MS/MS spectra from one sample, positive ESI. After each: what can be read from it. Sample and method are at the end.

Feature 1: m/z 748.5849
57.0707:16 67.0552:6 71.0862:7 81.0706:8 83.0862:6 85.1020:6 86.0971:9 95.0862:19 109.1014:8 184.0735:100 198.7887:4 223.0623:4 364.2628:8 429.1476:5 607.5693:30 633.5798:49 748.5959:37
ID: Composition C41H83NO8P+; not identified further. Elutes at 1522 s.
Peak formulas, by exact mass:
- 748.5959 C41H83NO8P+ precursor
- 607.5693 C39H75O4+
- 364.2628 C18H39NO4P+
- 109.1014 C8H13+
- 95.0862 C7H11+
- 86.0971 C5H12N+
- 85.1020 C6H13+
- 83.0862 C6H11+
- 81.0706 C6H9+
- 71.0862 C5H11+
- 67.0552 C5H7+
- 57.0707 C4H9+

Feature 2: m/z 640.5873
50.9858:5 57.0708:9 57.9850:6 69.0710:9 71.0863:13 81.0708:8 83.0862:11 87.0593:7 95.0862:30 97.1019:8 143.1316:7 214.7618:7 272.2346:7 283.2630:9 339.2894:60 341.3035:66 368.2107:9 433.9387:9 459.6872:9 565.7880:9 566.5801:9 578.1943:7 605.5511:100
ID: Likely formula C39H74O5 ([M+NH4]+, ion C39H78NO5+). Elutes at 1575 s.
Peak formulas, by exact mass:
- 605.5511 C39H73O4+ (H2O + NH3 lost)
- 339.2894 C21H39O3+
- 97.1019 C7H13+
- 95.0862 C7H11+
- 83.0862 C6H11+
- 81.0708 C6H9+
- 71.0863 C5H11+
- 69.0710 C5H9+
- 57.0708 C4H9+

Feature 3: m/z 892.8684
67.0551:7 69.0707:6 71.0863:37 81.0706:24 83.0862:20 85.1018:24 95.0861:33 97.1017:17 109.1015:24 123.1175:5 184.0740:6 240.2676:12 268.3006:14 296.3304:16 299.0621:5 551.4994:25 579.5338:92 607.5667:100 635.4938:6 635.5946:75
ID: Ion formula probably C57H114NO5+. Elutes at 1521 s.
Peak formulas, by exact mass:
- 607.5667 C39H75O4+
- 268.3006 C18H38N+
- 123.1175 C9H15+
- 109.1015 C8H13+
- 97.1017 C7H13+
- 95.0861 C7H11+
- 85.1018 C6H13+
- 83.0862 C6H11+
- 81.0706 C6H9+
- 71.0863 C5H11+
- 69.0707 C5H9+
- 67.0551 C5H7+

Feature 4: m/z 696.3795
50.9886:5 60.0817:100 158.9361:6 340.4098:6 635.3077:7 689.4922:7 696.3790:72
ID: Unassigned. Elutes at 1573 s.

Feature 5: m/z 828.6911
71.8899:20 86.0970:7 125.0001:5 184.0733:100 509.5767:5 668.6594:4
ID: No annotation. Elutes at 1516 s.

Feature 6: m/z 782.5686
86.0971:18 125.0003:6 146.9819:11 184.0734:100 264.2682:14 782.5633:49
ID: Composition C42H82NNaO8P+; not identified further. Likely class: Glycerophospholipids. Elutes at 1519 s.
Peak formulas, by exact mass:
- 782.5633 C42H82NNaO8P+ precursor
- 264.2682 C16H35NNa+
- 146.9819 C2H5NaO4P+
- 86.0971 C5H12N+

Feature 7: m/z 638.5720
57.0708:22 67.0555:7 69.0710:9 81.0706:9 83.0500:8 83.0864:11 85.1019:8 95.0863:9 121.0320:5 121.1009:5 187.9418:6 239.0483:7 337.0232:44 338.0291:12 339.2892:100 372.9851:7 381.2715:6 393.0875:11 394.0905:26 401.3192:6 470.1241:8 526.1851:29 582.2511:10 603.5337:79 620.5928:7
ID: diacylglycerol; DG 18:1_18:1; C39H72O5; [M+NH4]+. Elutes at 1495 s.
Peak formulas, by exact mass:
- 121.1009 C9H13+
- 95.0863 C7H11+
- 85.1019 C6H13+
- 83.0864 C6H11+
- 83.0500 C5H7O+
- 81.0706 C6H9+
- 69.0710 C5H9+
- 67.0555 C5H7+
- 57.0708 C4H9+

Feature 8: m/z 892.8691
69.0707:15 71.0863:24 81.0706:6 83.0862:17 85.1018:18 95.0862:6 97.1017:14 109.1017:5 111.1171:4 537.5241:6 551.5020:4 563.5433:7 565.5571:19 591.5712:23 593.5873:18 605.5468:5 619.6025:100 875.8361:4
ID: Ion formula probably C57H114NO5+. Elutes at 1494 s.
Peak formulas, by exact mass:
- 619.6025 C41H79O3+
- 593.5873 C39H77O3+
- 591.5712 C39H75O3+
- 565.5571 C37H73O3+
- 563.5433 C37H71O3+
- 537.5241 C35H69O3+
- 111.1171 C8H15+
- 109.1017 C8H13+
- 97.1017 C7H13+
- 95.0862 C7H11+
- 85.1018 C6H13+
- 83.0862 C6H11+
- 81.0706 C6H9+
- 71.0863 C5H11+
- 69.0707 C5H9+

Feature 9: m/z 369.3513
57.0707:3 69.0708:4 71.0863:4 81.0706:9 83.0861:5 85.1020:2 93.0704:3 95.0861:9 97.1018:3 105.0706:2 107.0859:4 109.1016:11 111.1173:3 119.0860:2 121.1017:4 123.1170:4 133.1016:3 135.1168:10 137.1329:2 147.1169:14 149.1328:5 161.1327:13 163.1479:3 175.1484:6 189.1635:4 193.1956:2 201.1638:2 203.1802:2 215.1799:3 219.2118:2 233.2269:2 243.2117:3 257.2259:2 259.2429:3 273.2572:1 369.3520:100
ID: Composition C27H45+; not identified further. Possibly formed in the source. Elutes at 1493 s.
Peak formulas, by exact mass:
- 369.3520 C27H45+ precursor
- 259.2429 C19H31+
- 243.2117 C18H27+
- 233.2269 C17H29+
- 219.2118 C16H27+
- 215.1799 C16H23+
- 203.1802 C15H23+
- 201.1638 C15H21+
- 193.1956 C14H25+
- 175.1484 C13H19+
- 163.1479 C12H19+
- 161.1327 C12H17+
- 149.1328 C11H17+
- 147.1169 C11H15+
- 137.1329 C10H17+
- 135.1168 C10H15+
- 133.1016 C10H13+
- 123.1170 C9H15+
- 121.1017 C9H13+
- 119.0860 C9H11+
- 111.1173 C8H15+
- 109.1016 C8H13+
- 107.0859 C8H11+
- 105.0706 C8H9+
- 97.1018 C7H13+
- 95.0861 C7H11+
- 93.0704 C7H9+
- 85.1020 C6H13+
- 83.0861 C6H11+
- 81.0706 C6H9+
- 71.0863 C5H11+
- 69.0708 C5H9+
- 57.0707 C4H9+

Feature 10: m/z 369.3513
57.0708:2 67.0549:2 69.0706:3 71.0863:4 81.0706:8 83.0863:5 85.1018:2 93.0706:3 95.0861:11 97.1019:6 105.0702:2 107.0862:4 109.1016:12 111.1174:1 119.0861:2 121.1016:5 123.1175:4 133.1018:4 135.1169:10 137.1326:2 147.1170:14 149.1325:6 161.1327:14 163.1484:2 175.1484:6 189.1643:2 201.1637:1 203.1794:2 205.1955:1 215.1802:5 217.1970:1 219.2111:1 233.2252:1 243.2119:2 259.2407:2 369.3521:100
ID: Composition C27H45+; not identified further. Possibly formed in the source. Elutes at 1516 s.
Peak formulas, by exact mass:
- 369.3521 C27H45+ precursor
- 243.2119 C18H27+
- 219.2111 C16H27+
- 215.1802 C16H23+
- 205.1955 C15H25+
- 203.1794 C15H23+
- 201.1637 C15H21+
- 189.1643 C14H21+
- 175.1484 C13H19+
- 163.1484 C12H19+
- 161.1327 C12H17+
- 149.1325 C11H17+
- 147.1170 C11H15+
- 137.1326 C10H17+
- 135.1169 C10H15+
- 133.1018 C10H13+
- 123.1175 C9H15+
- 121.1016 C9H13+
- 119.0861 C9H11+
- 111.1174 C8H15+
- 109.1016 C8H13+
- 107.0862 C8H11+
- 105.0702 C8H9+
- 97.1019 C7H13+
- 95.0861 C7H11+
- 93.0706 C7H9+
- 85.1018 C6H13+
- 83.0863 C6H11+
- 81.0706 C6H9+
- 71.0863 C5H11+
- 69.0706 C5H9+
- 67.0549 C5H7+
- 57.0708 C4H9+

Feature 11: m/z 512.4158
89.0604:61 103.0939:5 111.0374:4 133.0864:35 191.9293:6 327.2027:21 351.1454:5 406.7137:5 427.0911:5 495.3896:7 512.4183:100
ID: Likely formula C26H54O8 ([M+NH4]+, ion C26H58NO8+). Likely class: Organooxygen compounds. Elutes at 1506 s.
Chance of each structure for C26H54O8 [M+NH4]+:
- Dodecylheptaglycol, CCCCCCCCCCCCOCCOCCOCCOCCOCCOCCOCCO: 0.30
- CCCCCCCCCCC(C)OCCOCCOCCOCCOCCOCCOCCO (in silico): 0.05
- none of these: 0.65
Peak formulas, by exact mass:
- 512.4183 C26H58NO8+ precursor
- 495.3896 C26H55O8+ (NH3 lost)
- 327.2027 C14H31O8+
- 133.0864 C6H13O3+
- 89.0604 C4H9O2+

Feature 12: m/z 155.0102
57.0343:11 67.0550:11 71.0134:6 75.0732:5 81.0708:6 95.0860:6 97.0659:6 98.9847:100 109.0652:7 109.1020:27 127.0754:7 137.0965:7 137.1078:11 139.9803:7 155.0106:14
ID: Composition C3H8O5P+; not identified further. Elutes at 1534 s.
Chance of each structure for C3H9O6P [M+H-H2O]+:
- Glycerol 3-phosphate, O=P(O)(O)OCC(O)CO: 0.30
- none of these: 0.70
Peak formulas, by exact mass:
- 155.0106 C3H8O5P+ precursor
- 98.9847 H4O4P+ (C3H4O lost)
- 71.0134 C3H3O2+ (H5O3P lost)
- 57.0343 C3H5O+ (H3PO4 lost)

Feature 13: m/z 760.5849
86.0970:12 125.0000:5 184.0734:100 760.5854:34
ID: Likely formula C42H82NO8P ([M+H]+, ion C42H83NO8P+). Elutes at 1566 s.
Peak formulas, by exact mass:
- 760.5854 C42H83NO8P+ precursor
- 125.0000 C2H6O4P+
- 86.0970 C5H12N+

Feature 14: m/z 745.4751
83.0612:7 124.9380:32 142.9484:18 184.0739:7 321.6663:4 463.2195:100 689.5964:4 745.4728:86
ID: Unassigned. Elutes at 1568 s.

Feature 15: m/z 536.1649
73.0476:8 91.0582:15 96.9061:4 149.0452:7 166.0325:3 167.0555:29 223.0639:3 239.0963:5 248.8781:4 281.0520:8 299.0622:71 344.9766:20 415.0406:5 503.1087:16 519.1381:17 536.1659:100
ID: No annotation. Elutes at 1572 s.

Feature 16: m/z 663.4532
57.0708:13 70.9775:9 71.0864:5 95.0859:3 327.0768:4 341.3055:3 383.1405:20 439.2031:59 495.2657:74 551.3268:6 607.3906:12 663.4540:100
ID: Unassigned. Elutes at 1511 s.

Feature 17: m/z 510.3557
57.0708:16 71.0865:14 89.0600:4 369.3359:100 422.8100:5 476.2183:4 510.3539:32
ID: Level 3: LPE 20:0 | C25H52NO7P | [M+H]+. Elutes at 1489 s.
Peak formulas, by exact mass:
- 510.3539 C25H53NO7P+ precursor
- 71.0865 C5H11+
- 57.0708 C4H9+

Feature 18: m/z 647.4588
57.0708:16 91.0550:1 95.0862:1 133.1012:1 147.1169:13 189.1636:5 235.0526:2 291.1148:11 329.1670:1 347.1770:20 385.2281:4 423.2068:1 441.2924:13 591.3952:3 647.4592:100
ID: Likely formula C42H63O3P ([M+H]+, ion C42H64O3P+). Elutes at 1499 s.
Chance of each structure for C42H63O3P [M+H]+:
- Irgafos 168, CC(C)(C)c1ccc(OP(Oc2ccc(C(C)(C)C)cc2C(C)(C)C)Oc2ccc(C(C)(C)C)cc2C(C)(C)C)c(C(C)(C)C)c1: 0.30
- tris(3,5-ditert-butylphenyl) phosphite, CC(C)(C)c1cc(OP(Oc2cc(C(C)(C)C)cc(C(C)(C)C)c2)Oc2cc(C(C)(C)C)cc(C(C)(C)C)c2)cc(C(C)(C)C)c1: 0.07
- none of these: 0.63
Peak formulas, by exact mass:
- 647.4592 C42H64O3P+ precursor
- 347.1770 C20H28O3P+
- 291.1148 C16H20O3P+
- 235.0526 C12H12O3P+
- 189.1636 C14H21+
- 147.1169 C11H15+
- 133.1012 C10H13+
- 95.0862 C7H11+
- 91.0550 C7H7+
- 57.0708 C4H9+

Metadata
Sample origin: Mus musculus
MS platform: Q Exactive
Genotype: wild type
Extract: chloroform lipid extract, 3x diluted
Material: whole brain
Method: reverse phase LC, Q Exactive, positive mode
Data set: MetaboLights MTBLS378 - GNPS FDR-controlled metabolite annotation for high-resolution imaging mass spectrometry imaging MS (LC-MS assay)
